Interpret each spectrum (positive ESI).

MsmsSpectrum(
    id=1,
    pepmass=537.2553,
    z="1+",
    ions=[(136.0756, 1000, "C8H10NO+"), (102.0548, 435, "C4H8NO2+"), (243.0973, 231, "C10H15N2O5+"), (84.0443, 204, "C4H6NO+"), (114.0549, 184, "C5H8NO2+"), (295.1649, 161, "C15H23N2O4+"), (86.0964, 107, "C5H12N+"), (86.0599, 90, "C4H8NO+"), (119.0490, 85, "C8H7O+"), (132.1019, 77, "C6H14NO2+")]
)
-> Ion C25H37N4O9+, likely [M+H]+ of C25H36N4O9; structure open. Likely class: Polypeptides. Estimated probability 1.00. tR 268 s.

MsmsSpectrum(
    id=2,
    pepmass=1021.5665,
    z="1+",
    ions=[(70.0651, 1000, "C4H8N+"), (86.0963, 740, "C5H12N+"), (84.0807, 688, "C5H10N+"), (136.0756, 366, "C8H10NO+"), (120.0807, 344), (129.1021, 341), (84.0443, 317, "C4H6NO+"), (110.0712, 297), (72.0807, 258, "C4H10N+"), (56.0497, 165, "C3H6N+")]
)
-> Ion formula C49H85N2O20+; adduct and structure open. Another ion of the same compound would help confirm this. Estimated probability 0.90. tR 305 s.

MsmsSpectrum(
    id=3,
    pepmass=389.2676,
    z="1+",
    ions=[(353.2473, 1000, "C24H33O2+ (loss of 2 H2O)"), (371.2575, 949, "C24H35O3+ (loss of H2O)"), (255.2105, 876, "C19H27+ (loss of C5H10O4)"), (145.1011, 664, "C11H13+"), (389.2681, 652, "C24H37O4+ (precursor)"), (273.2207, 572), (105.0699, 527, "C8H9+"), (159.1168, 526, "C12H15+"), (147.1166, 495, "C11H15+"), (107.0854, 431, "C8H11+")]
)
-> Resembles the [M+H]+ spectrum of Resibufogenin (CC12CCC(O)CC1CCC1C2CCC2(C)C(c3ccc(=O)oc3)CC3OC312, m/z 385.2373); the precursor differs by +H4. Formula C24H36O4, [M+H]+. Suggests four more hydrogens. The link is tentative. tR 337 s.

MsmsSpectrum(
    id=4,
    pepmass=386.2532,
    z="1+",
    ions=[(123.1168, 1000, "C9H15+"), (95.0854, 333, "C7H11+"), (121.1012, 278, "C9H13+"), (93.0698, 257, "C7H9+"), (81.0699, 242, "C6H9+"), (123.0806, 232, "C8H11O+"), (95.0490, 217, "C6H7O+"), (111.0440, 194, "C6H7O2+"), (91.0542, 189, "C7H7+"), (107.0855, 182, "C8H11+")]
)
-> Ion C20H36NO6+, likely [M+NH4]+ of C20H32O6; structure open. Estimated probability 0.98. tR 347 s.

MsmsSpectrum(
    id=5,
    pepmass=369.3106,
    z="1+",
    ions=[(115.0865, 1000, "C5H11N2O+"), (70.0651, 953, "C4H8N+"), (369.3110, 244, "C21H41N2O3+ (precursor)"), (116.0706, 206, "C5H10NO2+"), (351.2996, 151, "C21H39N2O2+ (loss of H2O)"), (352.2836, 70, "C21H38NO3+ (loss of NH3)"), (69.0699, 43, "C5H9+"), (81.0697, 38), (55.0544, 36), (71.0491, 33)]
)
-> Ion C21H41N2O3+, likely [M+H]+ of C21H40N2O3; structure open. Likely class: Carboxylic acids and derivatives. Estimated probability 0.81. tR 389 s.

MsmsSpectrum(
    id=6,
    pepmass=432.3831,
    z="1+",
    ions=[(414.3728, 1000, "C28H48NO+ (loss of H2O)"), (105.0699, 311, "C8H9+"), (432.3829, 291, "C28H50NO2+ (precursor)"), (119.0856, 188, "C9H11+"), (260.2003, 124, "C17H26NO+ (loss of C11H24O)"), (122.0961, 93, "C8H12N+"), (276.2676, 69, "C19H34N+ (loss of C9H16O2)"), (254.2216, 52), (183.7904, 51), (97.9652, 51)]
)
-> Ion C28H50NO2+, likely [M+H]+ of C28H49NO2; structure open. Estimated probability 0.83. tR 391 s.
Structure candidates for C28H49NO2 [M+H]+, most likely first: CCCCCCCCCCCCCCCCCC(O)CC(=O)NCCc1ccccc1 (in silico) (7%) | CCCCCCCC(O)CCCCCCCCCCCC(=O)NCCc1ccccc1 (in silico) (3%) | something else (90%)

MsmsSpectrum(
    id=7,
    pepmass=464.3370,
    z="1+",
    ions=[(411.2887, 1000, "C27H39O3+ (loss of 2 H2O + NH3)"), (393.2779, 684, "C27H37O2+ (loss of H9NO3)"), (464.3374, 392, "C27H46NO5+ (precursor)"), (365.2831, 222, "C26H37O+ (loss of CH9NO4)"), (145.1011, 172, "C11H13+"), (95.0849, 159, "C7H11+"), (119.0854, 132, "C9H11+"), (93.0696, 122, "C7H9+"), (107.0854, 114, "C8H11+"), (197.1327, 109, "C15H17+")]
)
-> Ion formula C27H46NO5+; adduct and structure open. Likely class: Steroids and steroid derivatives. Estimated probability 0.99. tR 409 s.

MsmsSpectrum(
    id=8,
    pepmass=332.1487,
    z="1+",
    ions=[(149.0596, 1000, "C9H9O2+ (loss of C9H13NO3)"), (105.0335, 309, "C7H5O+"), (203.1278, 106), (259.1901, 104), (139.1116, 78, "C9H15O+ (loss of C9H7NO4)"), (81.0699, 61, "C6H9+"), (121.1012, 55, "C9H13+"), (95.0856, 51, "C7H11+"), (69.0698, 38), (97.0648, 28)]
)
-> Ion formula C18H22NO5+; adduct and structure open. Likely class: Benzene and substituted derivatives. Estimated probability 1.00. tR 412 s.

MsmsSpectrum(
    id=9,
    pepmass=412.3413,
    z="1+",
    ions=[(85.0283, 1000, "C4H5O2+"), (412.3413, 582, "C24H46NO4+ (precursor)"), (60.0809, 105, "C3H10N+"), (69.0699, 60, "C5H9+"), (353.2676, 56, "C21H37O4+ (loss of C3H9N)"), (55.0545, 33), (57.0337, 30), (97.1012, 29), (144.1018, 28), (83.0854, 24)]
)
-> Fragments are those of a acylcarnitine. Mass fits CAR 17:1, C24H45NO4, as [M+H]+. tR 420 s.

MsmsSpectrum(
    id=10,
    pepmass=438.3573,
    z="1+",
    ions=[(85.0283, 1000, "C4H5O2+"), (438.3568, 584, "C26H48NO4+ (precursor)"), (385.3097, 229, "C26H41O2+ (loss of 2 H2O + NH3)"), (367.2982, 187, "C26H39O+ (loss of H9NO3)"), (349.2888, 117, "C26H37+ (loss of H11NO4)"), (69.0701, 93, "C5H9+"), (55.0546, 84, "C4H7+"), (60.0812, 78), (113.0964, 76, "C7H13O+"), (95.0855, 64, "C7H11+")]
)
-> Ion formula C26H48NO4+; adduct and structure open. Estimated probability 0.93. tR 428 s.

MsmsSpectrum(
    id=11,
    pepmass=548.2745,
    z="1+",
    ions=[(505.2320, 1000, "C25H39NaO7P+ (loss of C2H5N)"), (120.9661, 535), (548.2722, 530, "C27H44NNaO7P+ (precursor)"), (164.0085, 473, "C2H8NNaO4P+"), (67.0543, 270, "C5H7+"), (407.2557, 251), (79.0542, 241, "C6H7+"), (105.0701, 157, "C8H9+"), (93.0697, 154, "C7H9+"), (119.0855, 150, "C9H11+")]
)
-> Ion formula C27H44NNaO7P+; adduct and structure open. Likely class: Glycerophospholipids. Estimated probability 0.99. tR 433 s.

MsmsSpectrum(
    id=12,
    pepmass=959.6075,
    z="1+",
    ions=[(339.2886, 1000, "C21H39O3+"), (480.3080, 694, "C23H47NO7P+"), (62.0602, 432, "C2H8NO+"), (462.2971, 372, "C23H45NO6P+"), (70.0649, 161, "C4H8N+"), (86.0962, 160, "C5H12N+"), (308.2949, 152, "C20H38NO+"), (69.0698, 139, "C5H9+"), (84.0806, 139, "C5H10N+"), (95.0854, 120, "C7H11+")]
)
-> Ion formula C46H93N2O14P2+; adduct and structure open. Likely class: Glycerophospholipids. Estimated probability 0.94. tR 465 s.

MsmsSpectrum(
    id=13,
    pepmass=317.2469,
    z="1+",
    ions=[(317.2474, 1000, "C21H33O2+ (precursor)"), (105.0698, 606, "C8H9+"), (131.0855, 526, "C10H11+ (loss of C11H22O2)"), (285.2210, 412, "C20H29O+ (loss of CH4O)"), (67.0543, 395, "C5H7+"), (145.1011, 363, "C11H13+ (loss of C10H20O2)"), (81.0699, 353, "C6H9+"), (129.0700, 318, "C10H9+ (loss of C11H24O2)"), (119.0854, 312, "C9H11+ (loss of C12H22O2)"), (95.0855, 297, "C7H11+")]
)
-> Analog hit: FA 20:4;O | [M+H-H2O]+ | delta +14.0157 | +CH2. Ion formula C21H33O2+. Probably one more CH2 (methylated form or homolog); the site is not known. The formula is firmer than the structure. tR 493 s.

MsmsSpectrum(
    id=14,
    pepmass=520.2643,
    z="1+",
    ions=[(184.0732, 1000), (104.1069, 475, "C5H14NO+"), (433.2313, 449, "C19H39NaO7P+ (loss of C3H5NO2)"), (520.2637, 441, "C22H44NNaO9P+ (precursor)"), (86.0963, 360, "C5H12N+"), (313.2713, 291), (124.9995, 253), (207.9982, 181, "C3H8NNaO6P+"), (120.9660, 147), (57.0700, 127, "C4H9+")]
)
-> Ion formula C22H44NNaO9P+; adduct and structure open. Likely class: Glycerophospholipids. Estimated probability 0.91. tR 499 s.

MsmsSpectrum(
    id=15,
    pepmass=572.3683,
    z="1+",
    ions=[(104.1069, 1000, "C5H14NO+"), (513.2941, 375, "C25H47NaO7P+ (loss of C3H9N)"), (572.3669, 308, "C28H56NNaO7P+ (precursor)"), (86.0963, 249, "C5H12N+"), (88.0391, 172), (146.9818, 139, "C2H5NaO4P+"), (387.2870, 112), (67.0543, 93, "C5H7+"), (98.9841, 87), (81.0698, 66, "C6H9+")]
)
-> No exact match. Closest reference: LPC 16:0 ([M+Na]+ 518.3217), shifted by +54.0470 (+C4H6). So [M+Na]+ of C28H56NO7P. The scaffold is a hypothesis. tR 499 s.

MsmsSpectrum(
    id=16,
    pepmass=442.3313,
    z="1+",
    ions=[(86.0964, 1000, "C5H12N+"), (132.1017, 357, "C6H14NO2+"), (93.0698, 143, "C7H9+"), (79.0544, 129, "C6H7+"), (81.0701, 117, "C6H9+"), (131.0860, 115, "C10H11+"), (119.0859, 114, "C9H11+"), (105.0702, 110, "C8H9+"), (67.0545, 108, "C5H7+"), (143.0862, 77, "C11H11+")]
)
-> Ion C28H44NO3+, likely [M+H]+ of C28H43NO3; structure open. Likely class: Carboxylic acids and derivatives. Estimated probability 0.92. tR 513 s.

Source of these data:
Organism: Mus musculus
Instrument: Q Exactive
Preparation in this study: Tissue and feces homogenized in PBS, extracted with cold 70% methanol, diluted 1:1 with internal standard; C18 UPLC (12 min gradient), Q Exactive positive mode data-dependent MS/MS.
Material: liver
Extract: 70% methanol
Genotype: Baat knockout
Project: BAAT knockout mouse metabolome
Keywords: Mouse, bile acid, BAAT
Repository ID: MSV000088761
